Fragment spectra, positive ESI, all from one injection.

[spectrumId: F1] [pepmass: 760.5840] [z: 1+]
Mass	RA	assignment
86.096	31
184.073	999
236.149	70	C10H22NO5+
758.591	131
760.585	214	precursor
END
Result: Ion C42H83NO8P+, likely [M+H]+ of C42H82NO8P; structure open. (p = 0.96). Observed at 1289 s.

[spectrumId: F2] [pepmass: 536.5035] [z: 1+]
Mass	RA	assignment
81.070	50	C6H9+
94.065	153	C6H8N+
250.253	54	C17H32N+
262.253	999	C18H32N+
518.491	407	C34H64NO2+
END
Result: Ion C34H66NO3+, likely [M+H]+ of C34H65NO3; structure open. Likely class: Sphingolipids. (p = 0.97). Observed at 1289 s.

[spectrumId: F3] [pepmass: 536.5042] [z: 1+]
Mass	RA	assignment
79.053	35
91.054	42	C7H7+
94.065	147	C6H8N+
107.085	36
121.101	37
250.253	105	C17H32N+
262.253	999	C18H32N+
518.491	371	C34H64NO2+
END
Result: Ion C34H66NO3+, likely [M+H]+ of C34H65NO3; structure open. (p = 0.93). Observed at 1291 s.

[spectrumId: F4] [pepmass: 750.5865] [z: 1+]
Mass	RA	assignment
104.107	963	C5H14NO+
132.101	320	C6H14NO2+
184.073	64
750.585	999	precursor
END
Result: Ion formula C44H80NO8+; adduct and structure open. (p = 0.93). Observed at 1296 s.

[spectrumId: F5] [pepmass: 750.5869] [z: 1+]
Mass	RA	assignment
86.096	33
104.107	893	C5H14NO+
132.102	292	C6H14NO2+
184.073	73
750.585	999	precursor
END
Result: Ion formula C44H80NO8+; adduct and structure open. (p = 0.93). Observed at 1297 s.

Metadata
Sample origin: Orbicella faveolata
Acquired on: impact II
Preparation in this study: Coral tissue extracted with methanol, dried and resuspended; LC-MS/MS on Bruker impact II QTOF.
Setting: ECA
Material: coral tissue extract
Time: Fall
Health: healthy (SCTLD absent)
Data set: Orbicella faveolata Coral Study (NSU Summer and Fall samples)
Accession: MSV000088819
